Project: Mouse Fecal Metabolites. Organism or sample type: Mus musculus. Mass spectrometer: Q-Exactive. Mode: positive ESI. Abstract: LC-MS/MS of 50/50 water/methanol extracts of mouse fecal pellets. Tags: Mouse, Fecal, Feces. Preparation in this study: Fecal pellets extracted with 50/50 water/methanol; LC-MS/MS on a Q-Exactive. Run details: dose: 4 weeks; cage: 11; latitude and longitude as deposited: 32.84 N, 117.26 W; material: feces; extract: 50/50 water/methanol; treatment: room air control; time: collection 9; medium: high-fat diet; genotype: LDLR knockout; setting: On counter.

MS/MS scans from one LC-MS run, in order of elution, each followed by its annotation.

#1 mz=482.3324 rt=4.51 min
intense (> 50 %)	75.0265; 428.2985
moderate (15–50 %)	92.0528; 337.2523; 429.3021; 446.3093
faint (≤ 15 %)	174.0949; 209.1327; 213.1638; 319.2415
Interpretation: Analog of Met-CA (CSCCC(NC(=O)CCC(C)C1CCC2C3C(O)CC4CC(O)CCC4(C)C3CC(O)C12C)C(=O)O); mass difference -58.0055, -C2H2O2. Formula C27H47NO4S, [M+H]+. The formula is firmer than the structure.
Peaks: m/z 446.3093 C27H44NO2S+ (loss of 2 H2O); m/z 428.2985 C27H42NOS+ (loss of 3 H2O); m/z 337.2523 C24H33O+; m/z 319.2415 C24H31+; m/z 213.1638 C16H21+; m/z 209.1327 C16H17+; m/z 174.0949 C8H16NOS+; m/z 92.0528 C3H10NS+; m/z 75.0265 C3H7S+

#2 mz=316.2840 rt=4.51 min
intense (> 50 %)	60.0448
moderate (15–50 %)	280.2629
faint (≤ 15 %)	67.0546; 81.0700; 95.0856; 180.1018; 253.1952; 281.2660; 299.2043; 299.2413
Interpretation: Ion C18H38NO3+, likely [M+H]+ of C18H37NO3; structure open.
Peaks: m/z 280.2629 C18H34NO+ (loss of 2 H2O); m/z 95.0856 C7H11+; m/z 81.0700 C6H9+; m/z 67.0546 C5H7+; m/z 60.0448 C2H6NO+

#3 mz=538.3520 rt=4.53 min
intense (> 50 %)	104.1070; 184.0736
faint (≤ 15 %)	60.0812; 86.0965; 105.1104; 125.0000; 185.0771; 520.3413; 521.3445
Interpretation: Lipid LPC 18:1;O (C26H52NO8P, [M+H]+); chains and positions are not fixed.
Peaks: m/z 520.3413 C26H51NO7P+ (loss of H2O); m/z 184.0736 C5H15NO4P+; m/z 125.0000 C2H6O4P+; m/z 104.1070 C5H14NO+; m/z 86.0965 C5H12N+; m/z 60.0812 C3H10N+

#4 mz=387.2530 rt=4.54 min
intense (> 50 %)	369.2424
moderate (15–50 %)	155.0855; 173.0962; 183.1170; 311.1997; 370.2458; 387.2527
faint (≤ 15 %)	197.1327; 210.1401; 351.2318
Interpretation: The ion is C24H35O4+. Class: Steroids and steroid derivatives.
Ranked candidates: 0.30 12alpha-hydroxy-3-oxochola-4,6-dien-24-oate, CC(CCC(=O)O)C1CCC2C3C=CC4=CC(=O)CCC4(C)C3CC(O)C12C as [M+H]+; 0.05 7alpha,12alpha-dihydroxy-3-oxochol-4-en-24-oate, CC(CCC(=O)O)C1CCC2C3C(O)CC4=CC(=O)CCC4(C)C3CC(O)C12C as [M+H-H2O]+; 0.65 something else
Peaks: m/z 387.2527 precursor; m/z 369.2424 C24H33O3+ (loss of H2O); m/z 351.2318 C24H31O2+ (loss of 2 H2O); m/z 311.1997 C21H27O2+ (loss of C3H8O2); m/z 210.1401 C16H18+•; m/z 197.1327 C15H17+; m/z 183.1170 C14H15+; m/z 173.0962 C12H13O+; m/z 155.0855 C12H11+

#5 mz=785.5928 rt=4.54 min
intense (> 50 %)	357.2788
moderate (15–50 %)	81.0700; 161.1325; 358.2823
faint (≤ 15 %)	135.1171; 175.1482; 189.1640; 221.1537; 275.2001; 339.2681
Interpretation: The ion is C48H81O8+. Class: Steroids and steroid derivatives.
Ranked candidates for C24H40O4 [2M+H]+: 0.30 Hyodeoxycholic acid, CC(CCC(=O)O)C1CCC2C3CC(O)C4CC(O)CCC4(C)C3CCC12C; 0.12 ChenoDeoxyCholic acid, CC(CCC(=O)O)C1CCC2C3C(O)CC4CC(O)CCC4(C)C3CCC12C; 0.04 CC(CCC(=O)O)C1CCC2C3CCC4CC(O)CCC4(C)C3C(O)CC12C; 0.54 something else
Peaks: m/z 357.2788 C24H37O2+; m/z 339.2681 C24H35O+; m/z 275.2001 C18H27O2+; m/z 221.1537 C14H21O2+; m/z 189.1640 C14H21+; m/z 175.1482 C13H19+; m/z 161.1325 C12H17+; m/z 135.1171 C10H15+; m/z 81.0700 C6H9+

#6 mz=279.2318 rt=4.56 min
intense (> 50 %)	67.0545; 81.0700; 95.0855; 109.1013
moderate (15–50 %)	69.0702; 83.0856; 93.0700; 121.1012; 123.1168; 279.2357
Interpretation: The ion is C18H31O2+. Class: Fatty Acyls.
Peaks: m/z 123.1168 C9H15+; m/z 121.1012 C9H13+; m/z 109.1013 C8H13+; m/z 95.0855 C7H11+; m/z 93.0700 C7H9+; m/z 83.0856 C6H11+; m/z 81.0700 C6H9+; m/z 69.0702 C5H9+; m/z 67.0545 C5H7+

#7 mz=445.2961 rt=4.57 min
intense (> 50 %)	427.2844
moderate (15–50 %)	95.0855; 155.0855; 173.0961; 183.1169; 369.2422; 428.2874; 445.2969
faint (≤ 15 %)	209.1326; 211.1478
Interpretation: The ion is C27H41O5+. Class: Steroids and steroid derivatives.
Peaks: m/z 445.2969 precursor; m/z 427.2844 C27H39O4+ (loss of H2O); m/z 369.2422 C24H33O3+ (loss of C3H8O2); m/z 211.1478 C16H19+; m/z 209.1326 C16H17+; m/z 183.1169 C14H15+; m/z 173.0961 C12H13O+; m/z 155.0855 C12H11+; m/z 95.0855 C7H11+

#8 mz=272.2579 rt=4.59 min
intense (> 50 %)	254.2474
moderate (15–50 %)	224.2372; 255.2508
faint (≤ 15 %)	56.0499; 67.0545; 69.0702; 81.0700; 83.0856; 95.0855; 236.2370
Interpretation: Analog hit: SPB 17:1;O2 | [M+H]+ | delta -14.0157 | -CH2. Ion C16H34NO2+, neutral C16H33NO2. Probably one CH2 fewer (demethylated form or lower homolog); the site is not known. Treat the relationship as a lead only.
Peaks: m/z 254.2474 C16H32NO+ (loss of H2O); m/z 236.2370 C16H30N+ (loss of 2 H2O); m/z 224.2372 C15H30N+ (loss of CH4O2); m/z 95.0855 C7H11+; m/z 83.0856 C6H11+; m/z 81.0700 C6H9+; m/z 69.0702 C5H9+; m/z 67.0545 C5H7+; m/z 56.0499 C3H6N+

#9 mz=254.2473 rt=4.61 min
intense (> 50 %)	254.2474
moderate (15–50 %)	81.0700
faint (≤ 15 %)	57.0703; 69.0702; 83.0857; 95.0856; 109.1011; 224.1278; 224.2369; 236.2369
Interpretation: Tentative composition C16H32NO+. May be an in-source fragment.
Peaks: m/z 254.2474 precursor; m/z 236.2369 C16H30N+ (loss of H2O); m/z 224.2369 C15H30N+ (loss of CH2O); m/z 109.1011 C8H13+; m/z 95.0856 C7H11+; m/z 83.0857 C6H11+; m/z 81.0700 C6H9+; m/z 69.0702 C5H9+; m/z 57.0703 C4H9+

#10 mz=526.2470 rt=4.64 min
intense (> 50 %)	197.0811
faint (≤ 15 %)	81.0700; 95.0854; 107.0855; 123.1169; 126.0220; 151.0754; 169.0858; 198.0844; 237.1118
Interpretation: No confident match or formula.

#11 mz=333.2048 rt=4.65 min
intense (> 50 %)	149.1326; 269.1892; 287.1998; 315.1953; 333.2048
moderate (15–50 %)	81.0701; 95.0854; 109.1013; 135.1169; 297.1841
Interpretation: Ion C20H29O4+, likely [M+H]+ of C20H28O4; structure open.
Ranked candidates for C20H28O4 [M+H]+: 0.27 pinusolidic acid, C=C1CCC2C(C)(C(=O)O)CCCC2(C)C1CCC1=CCOC1=O; 0.07 CC1CCC2C3(C)CCCC2(OC3=O)C1(C)CCC1=CC(=O)OC1; 0.66 something else
Peaks: m/z 333.2048 precursor; m/z 315.1953 C20H27O3+ (loss of H2O); m/z 297.1841 C20H25O2+ (loss of 2 H2O); m/z 287.1998 C19H27O2+ (loss of CH2O2); m/z 269.1892 C19H25O+ (loss of CH2O2 + H2O); m/z 149.1326 C11H17+; m/z 135.1169 C10H15+; m/z 109.1013 C8H13+; m/z 95.0854 C7H11+; m/z 81.0701 C6H9+

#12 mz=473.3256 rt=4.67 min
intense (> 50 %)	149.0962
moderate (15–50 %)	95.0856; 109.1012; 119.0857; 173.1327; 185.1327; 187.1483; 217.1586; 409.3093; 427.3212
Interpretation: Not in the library, but it fragments like Platanic acid (CC(=O)C1CCC2(C(=O)O)CCC3(C)C(CCC4C5(C)CCC(O)C(C)(C)C5CCC43C)C12) offset by +13.9793 = +O -H2. Formula C29H44O5, [M+H]+. The formula is firmer than the structure.
Peaks: m/z 427.3212 C28H43O3+ (loss of CH2O2); m/z 409.3093 C28H41O2+ (loss of CH2O2 + H2O); m/z 217.1586 C15H21O+; m/z 187.1483 C14H19+; m/z 185.1327 C14H17+; m/z 173.1327 C13H17+; m/z 149.0962 C10H13O+; m/z 119.0857 C9H11+; m/z 109.1012 C8H13+; m/z 95.0856 C7H11+

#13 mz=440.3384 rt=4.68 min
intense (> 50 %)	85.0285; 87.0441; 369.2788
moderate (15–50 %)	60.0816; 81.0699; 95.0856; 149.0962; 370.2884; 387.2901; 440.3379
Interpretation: CAR 18:2;O, C25H45NO5, [M+H]+; acylcarnitine by its class-specific fragments.
Peaks: m/z 440.3379 precursor; m/z 387.2901 C25H39O3+ (loss of 2 H2O + NH3); m/z 370.2884 C25H38O2+•; m/z 369.2788 C25H37O2+ (loss of H9NO3); m/z 149.0962 C10H13O+; m/z 95.0856 C7H11+; m/z 87.0441 C4H7O2+; m/z 85.0285 C4H5O2+; m/z 81.0699 C6H9+; m/z 60.0816 C3H10N+

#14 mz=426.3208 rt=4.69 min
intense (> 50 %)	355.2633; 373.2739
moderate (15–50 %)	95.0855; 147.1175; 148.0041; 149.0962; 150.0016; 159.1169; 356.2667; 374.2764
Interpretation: cholic acid, CC(CCC(=O)O)C1CCC2C3C(O)CC4CC(O)CCC4(C)C3CC(O)C12C or a close isomer (C24H40O5, [M+NH4]+). Class: Steroids and steroid derivatives.
Ranked candidates for C24H40O5 [M+NH4]+: 0.43 cholic acid, CC(CCC(=O)O)C1CCC2C3C(O)CC4CC(O)CCC4(C)C3CC(O)C12C; 0.10 Muricholic acid, CC(CCC(=O)O)C1CCC2C3C(O)C(O)C4CC(O)CCC4(C)C3CCC12C; 0.07 CC(CCC(=O)O)C1C(O)CC2C3C(O)CC4CCCCC4(C)C3CC(O)C21C; 0.05 CC(CCC(=O)O)C1CC(O)C2C3CCC4CC(O)CCC4(C)C3C(O)CC12C; 0.04 1,3,12-Trihydroxycholan-24-oic acid, CC(CCC(=O)O)C1CCC2C3CCC4CC(O)CC(O)C4(C)C3CC(O)C12C; 0.31 something else
Peaks: m/z 373.2739 C24H37O3+ (loss of 2 H2O + NH3); m/z 355.2633 C24H35O2+ (loss of H9NO3); m/z 159.1169 C12H15+; m/z 149.0962 C10H13O+; m/z 147.1175 C11H15+; m/z 95.0855 C7H11+

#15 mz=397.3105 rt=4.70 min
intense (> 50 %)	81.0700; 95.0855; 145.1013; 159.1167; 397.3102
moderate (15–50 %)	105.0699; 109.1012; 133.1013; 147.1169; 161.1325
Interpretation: The ion is C27H41O2+. Class: Steroids and steroid derivatives.
Peaks: m/z 397.3102 precursor; m/z 161.1325 C12H17+; m/z 159.1167 C12H15+; m/z 147.1169 C11H15+; m/z 145.1013 C11H13+; m/z 133.1013 C10H13+; m/z 109.1012 C8H13+; m/z 105.0699 C8H9+; m/z 95.0855 C7H11+; m/z 81.0700 C6H9+

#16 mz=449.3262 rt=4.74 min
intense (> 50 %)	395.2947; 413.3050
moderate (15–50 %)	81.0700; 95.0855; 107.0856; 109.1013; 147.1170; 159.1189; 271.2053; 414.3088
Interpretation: The ion is C27H45O5+. Class: Steroids and steroid derivatives.
Peaks: m/z 413.3050 C27H41O3+ (loss of 2 H2O); m/z 395.2947 C27H39O2+ (loss of 3 H2O); m/z 271.2053 C19H27O+; m/z 147.1170 C11H15+; m/z 109.1013 C8H13+; m/z 107.0856 C8H11+; m/z 95.0855 C7H11+; m/z 81.0700 C6H9+

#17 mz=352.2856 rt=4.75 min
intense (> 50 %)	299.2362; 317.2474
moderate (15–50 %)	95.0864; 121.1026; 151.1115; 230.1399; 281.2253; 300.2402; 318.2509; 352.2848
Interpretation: Ion C21H38NO3+, likely [M+NH4]+ of C21H34O3; structure open. Class: Steroids and steroid derivatives.
Ranked candidates for C21H34O3 [M+NH4]+: 0.14 5alpha-pregnan-3alpha,11beta-diol-20-one, CC(=O)C1CCC2C3CCC4CC(O)CCC4(C)C3C(O)CC12C; 0.10 CC(=O)C1CCC2C3CC(O)C4CC(O)CCC4(C)C3CCC12C; 0.04 3alpha,12alpha-Dihydroxy-5beta-pregnan-20-one, CC(=O)C1CCC2C3CCC4CC(O)CCC4(C)C3CC(O)C12C; 0.04 CC(=O)C1(O)CCC2C3CCC4CC(O)CCC4(C)C3CCC21C; 0.68 something else
Peaks: m/z 352.2848 precursor; m/z 317.2474 C21H33O2+ (loss of H2O + NH3); m/z 299.2362 C21H31O+ (loss of 2 H2O + NH3); m/z 281.2253 C21H29+ (loss of H9NO3); m/z 151.1115 C10H15O+; m/z 95.0864 C7H11+

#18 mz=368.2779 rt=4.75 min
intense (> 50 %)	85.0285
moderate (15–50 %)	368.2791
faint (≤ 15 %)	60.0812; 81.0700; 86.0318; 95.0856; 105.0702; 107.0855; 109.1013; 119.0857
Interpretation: The ion is C21H38NO4+. Class: Fatty Acyls.
Peaks: m/z 368.2791 precursor; m/z 119.0857 C9H11+; m/z 109.1013 C8H13+; m/z 107.0855 C8H11+; m/z 105.0702 C8H9+; m/z 95.0856 C7H11+; m/z 85.0285 C4H5O2+; m/z 81.0700 C6H9+; m/z 60.0812 C3H10N+

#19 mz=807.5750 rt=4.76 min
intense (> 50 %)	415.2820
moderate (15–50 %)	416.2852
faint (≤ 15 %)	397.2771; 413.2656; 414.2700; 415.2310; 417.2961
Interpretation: The ion is C48H80NaO8+. Class: Steroids and steroid derivatives.
Peaks: m/z 413.2656 C24H38NaO4+

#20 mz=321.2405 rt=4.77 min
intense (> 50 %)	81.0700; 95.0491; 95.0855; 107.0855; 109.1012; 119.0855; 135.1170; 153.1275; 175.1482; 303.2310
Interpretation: Level 3: related to the [M+H-H2O]+ ion of a known compound, CC(C=O)=CCCC(C)C1CCC(C)C12CC=C(C)C(O)C2, with +H2O2 (+34.0055 Da). That gives C20H33O3+. Treat the relationship as a lead only.
Peaks: m/z 303.2310 C20H31O2+ (loss of H2O); m/z 175.1482 C13H19+; m/z 135.1170 C10H15+; m/z 119.0855 C9H11+; m/z 109.1012 C8H13+; m/z 107.0855 C8H11+; m/z 95.0855 C7H11+; m/z 81.0700 C6H9+

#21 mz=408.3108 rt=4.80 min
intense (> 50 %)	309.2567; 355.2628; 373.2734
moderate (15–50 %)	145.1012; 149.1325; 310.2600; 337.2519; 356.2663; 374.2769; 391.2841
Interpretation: Tentative: 12-Ketolithocholic acid (C24H38O4, [M+NH4]+), CC(CCC(=O)O)C1CCC2C3CCC4CC(O)CCC4(C)C3CC(=O)C12C, or a close isomer. Belongs to Steroids and steroid derivatives.
Peaks: m/z 391.2841 C24H39O4+ (loss of NH3); m/z 373.2734 C24H37O3+ (loss of H2O + NH3); m/z 355.2628 C24H35O2+ (loss of 2 H2O + NH3); m/z 337.2519 C24H33O+ (loss of H9NO3); m/z 309.2567 C23H33+ (loss of CH9NO4); m/z 149.1325 C11H17+; m/z 145.1012 C11H13+

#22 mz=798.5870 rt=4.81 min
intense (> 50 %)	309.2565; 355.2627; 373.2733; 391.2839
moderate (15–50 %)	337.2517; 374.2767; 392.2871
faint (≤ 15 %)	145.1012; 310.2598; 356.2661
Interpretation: The ion is C48H80NO8+. This ion alone may not settle the call.
Peaks: m/z 391.2839 C24H39O4+; m/z 373.2733 C24H37O3+; m/z 355.2627 C24H35O2+; m/z 337.2517 C24H33O+; m/z 309.2565 C23H33+; m/z 145.1012 C11H13+

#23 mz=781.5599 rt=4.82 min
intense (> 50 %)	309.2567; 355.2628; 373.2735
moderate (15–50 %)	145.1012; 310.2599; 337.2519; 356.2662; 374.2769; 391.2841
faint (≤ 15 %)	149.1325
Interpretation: The ion is C48H77O8+. Class: Steroids and steroid derivatives.
Peaks: m/z 391.2841 C24H39O4+; m/z 373.2735 C24H37O3+; m/z 355.2628 C24H35O2+; m/z 337.2519 C24H33O+; m/z 309.2567 C23H33+; m/z 149.1325 C11H17+; m/z 145.1012 C11H13+

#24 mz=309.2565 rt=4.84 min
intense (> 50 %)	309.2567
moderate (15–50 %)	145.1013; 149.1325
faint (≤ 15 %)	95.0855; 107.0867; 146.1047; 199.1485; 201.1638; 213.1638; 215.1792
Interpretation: The ion is C23H33+. May be an in-source fragment.
Peaks: m/z 309.2567 precursor; m/z 215.1792 C16H23+ (loss of C7H10); m/z 213.1638 C16H21+ (loss of C7H12); m/z 201.1638 C15H21+; m/z 199.1485 C15H19+; m/z 149.1325 C11H17+; m/z 145.1013 C11H13+; m/z 107.0867 C8H11+; m/z 95.0855 C7H11+

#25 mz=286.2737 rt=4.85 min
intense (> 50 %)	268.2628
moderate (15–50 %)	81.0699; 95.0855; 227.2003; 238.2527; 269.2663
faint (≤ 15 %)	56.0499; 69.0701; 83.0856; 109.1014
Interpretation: Ion C17H36NO2+, likely [M+H]+ of C17H35NO2; structure open.
Peaks: m/z 268.2628 C17H34NO+ (loss of H2O); m/z 238.2527 C16H32N+ (loss of CH4O2); m/z 227.2003 C14H27O2+ (loss of C3H9N); m/z 109.1014 C8H13+; m/z 95.0855 C7H11+; m/z 83.0856 C6H11+; m/z 81.0699 C6H9+; m/z 69.0701 C5H9+; m/z 56.0499 C3H6N+

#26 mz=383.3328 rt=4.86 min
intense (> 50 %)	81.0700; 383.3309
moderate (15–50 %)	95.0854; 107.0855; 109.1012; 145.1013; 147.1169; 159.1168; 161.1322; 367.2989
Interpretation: Tentative composition C27H43O+.
Peaks: m/z 383.3309 precursor; m/z 367.2989 C26H39O+ (loss of CH4); m/z 161.1322 C12H17+; m/z 159.1168 C12H15+; m/z 147.1169 C11H15+; m/z 145.1013 C11H13+; m/z 109.1012 C8H13+; m/z 107.0855 C8H11+; m/z 95.0854 C7H11+; m/z 81.0700 C6H9+

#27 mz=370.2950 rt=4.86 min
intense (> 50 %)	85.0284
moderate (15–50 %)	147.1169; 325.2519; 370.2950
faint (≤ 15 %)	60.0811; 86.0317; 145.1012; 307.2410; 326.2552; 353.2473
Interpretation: Fragments are those of a acylcarnitine. Mass fits CAR 14:1, C21H39NO4, as [M+H]+.
Peaks: m/z 370.2950 precursor; m/z 147.1169 C11H15+; m/z 145.1012 C11H13+; m/z 85.0284 C4H5O2+; m/z 60.0811 C3H10N+

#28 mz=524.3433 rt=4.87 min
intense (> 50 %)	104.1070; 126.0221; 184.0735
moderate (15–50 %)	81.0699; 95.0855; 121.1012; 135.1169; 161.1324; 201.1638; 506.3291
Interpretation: The ion is best explained as C29H50NO5S+.
Peaks: m/z 506.3291 C29H48NO4S+ (loss of H2O); m/z 201.1638 C15H21+; m/z 184.0735 C9H12O4+•; m/z 161.1324 C12H17+; m/z 135.1169 C10H15+; m/z 126.0221 C2H8NO3S+; m/z 121.1012 C9H13+; m/z 104.1070 C5H14NO+; m/z 95.0855 C7H11+; m/z 81.0699 C6H9+

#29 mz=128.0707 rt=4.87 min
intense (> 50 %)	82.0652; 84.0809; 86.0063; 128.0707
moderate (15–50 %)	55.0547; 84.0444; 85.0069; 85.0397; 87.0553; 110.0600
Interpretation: The ion is C6H10NO2+.
Peaks: m/z 128.0707 precursor; m/z 110.0600 C6H8NO+ (loss of H2O); m/z 84.0809 C5H10N+ (loss of CO2); m/z 84.0444 C4H6NO+ (loss of C2H4O); m/z 82.0652 C5H8N+ (loss of CH2O2); m/z 55.0547 C4H7+ (loss of C2H3NO2)

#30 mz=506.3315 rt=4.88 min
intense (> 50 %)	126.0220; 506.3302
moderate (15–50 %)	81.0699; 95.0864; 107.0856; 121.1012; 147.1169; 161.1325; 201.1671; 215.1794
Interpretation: The ion is C29H48NO4S+. Class: Steroids and steroid derivatives.
Peaks: m/z 506.3302 precursor; m/z 215.1794 C16H23+; m/z 201.1671 C12H25S+; m/z 161.1325 C12H17+; m/z 147.1169 C11H15+; m/z 126.0220 C2H8NO3S+; m/z 121.1012 C9H13+; m/z 107.0856 C8H11+; m/z 95.0864 C7H11+; m/z 81.0699 C6H9+

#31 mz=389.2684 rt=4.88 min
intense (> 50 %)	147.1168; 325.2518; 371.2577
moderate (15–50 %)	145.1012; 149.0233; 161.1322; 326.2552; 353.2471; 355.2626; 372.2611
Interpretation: Level 3: related to the [M+H-H2O]+ ion of 12-Ketolithocholic acid, CC(CCC(=O)O)C1CCC2C3CCC4CC(O)CCC4(C)C3CC(=O)C12C, with +O (+15.9949 Da). That gives C24H37O4+. The formula is firmer than the structure.
Peaks: m/z 371.2577 C24H35O3+ (loss of H2O); m/z 353.2471 C24H33O2+ (loss of 2 H2O); m/z 325.2518 C23H33O+ (loss of CH2O2 + H2O); m/z 161.1322 C12H17+; m/z 147.1168 C11H15+; m/z 145.1012 C11H13+

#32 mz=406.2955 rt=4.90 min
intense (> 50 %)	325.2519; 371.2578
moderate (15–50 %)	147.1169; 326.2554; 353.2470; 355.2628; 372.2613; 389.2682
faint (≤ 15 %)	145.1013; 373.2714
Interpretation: Ion C24H40NO4+, likely [M+NH4]+ of C24H36O4; structure open. Class: Steroids and steroid derivatives.
Ranked candidates for C24H36O4 [M+NH4]+: 0.45 3,12-Diketocholanic acid, CC(CCC(=O)O)C1CCC2C3CCC4CC(=O)CCC4(C)C3CC(=O)C12C; 0.07 3,7-Diketocholanic acid, CC(CCC(=O)O)C1CCC2C3C(=O)CC4CC(=O)CCC4(C)C3CCC12C; 0.48 something else
Peaks: m/z 389.2682 C24H37O4+ (loss of NH3); m/z 371.2578 C24H35O3+ (loss of H2O + NH3); m/z 353.2470 C24H33O2+ (loss of 2 H2O + NH3); m/z 325.2519 C23H33O+ (loss of CH7NO3); m/z 147.1169 C11H15+; m/z 145.1013 C11H13+

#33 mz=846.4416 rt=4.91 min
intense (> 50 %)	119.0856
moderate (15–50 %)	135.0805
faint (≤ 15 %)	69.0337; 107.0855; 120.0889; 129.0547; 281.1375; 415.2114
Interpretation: No confident match or formula.

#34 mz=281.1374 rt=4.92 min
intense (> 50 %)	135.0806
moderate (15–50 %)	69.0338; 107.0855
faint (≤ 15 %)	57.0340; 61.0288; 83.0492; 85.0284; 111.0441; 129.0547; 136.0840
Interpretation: The ion is C15H21O5+.
Ranked candidates for C15H22O6 [M+H-H2O]+: 0.27 Cc1ccc(C2OC(CO)C(O)C(C(O)CO)O2)cc1C; 0.09 Cc1ccc(C2OCC(O)C(C(O)C(O)CO)O2)cc1C; 0.07 Cc1ccc(C2OCC(O)C(C(O)C(O)CO)O2)c(C)c1; 0.57 something else
Peaks: m/z 135.0806 C9H11O+; m/z 129.0547 C6H9O3+; m/z 111.0441 C6H7O2+; m/z 107.0855 C8H11+; m/z 85.0284 C4H5O2+; m/z 83.0492 C5H7O+; m/z 69.0338 C4H5O+; m/z 61.0288 C2H5O2+; m/z 57.0340 C3H5O+

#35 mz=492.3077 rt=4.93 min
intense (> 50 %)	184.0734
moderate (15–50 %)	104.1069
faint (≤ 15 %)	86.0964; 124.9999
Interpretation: [M+H]+ of LPC 16:2, C24H46NO7P (rule-based lipid annotation).
Peaks: m/z 184.0734 C5H15NO4P+; m/z 104.1069 C5H14NO+; m/z 86.0964 C5H12N+

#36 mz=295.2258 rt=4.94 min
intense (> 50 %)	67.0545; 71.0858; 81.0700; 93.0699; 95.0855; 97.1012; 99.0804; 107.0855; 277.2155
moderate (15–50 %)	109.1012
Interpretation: The ion is C18H31O3+.
Peaks: m/z 277.2155 C18H29O2+ (loss of H2O); m/z 109.1012 C8H13+; m/z 107.0855 C8H11+; m/z 99.0804 C6H11O+; m/z 97.1012 C7H13+; m/z 95.0855 C7H11+; m/z 93.0699 C7H9+; m/z 81.0700 C6H9+; m/z 71.0858 C5H11+; m/z 67.0545 C5H7+

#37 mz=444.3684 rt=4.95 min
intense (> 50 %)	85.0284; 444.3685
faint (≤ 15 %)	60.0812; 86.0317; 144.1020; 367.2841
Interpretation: [M+H]+ of CAR 18:0;O, C25H49NO5 (rule-based lipid annotation).
Peaks: m/z 444.3685 precursor; m/z 367.2841 C22H39O4+ (loss of C3H11NO); m/z 85.0284 C4H5O2+; m/z 60.0812 C3H10N+

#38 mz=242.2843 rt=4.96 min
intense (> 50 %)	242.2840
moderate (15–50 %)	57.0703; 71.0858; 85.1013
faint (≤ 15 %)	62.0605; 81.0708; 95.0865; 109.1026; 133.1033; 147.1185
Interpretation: The ion is C16H36N+. Class: Organonitrogen compounds.
Peaks: m/z 242.2840 precursor; m/z 85.1013 C6H13+; m/z 71.0858 C5H11+; m/z 57.0703 C4H9+
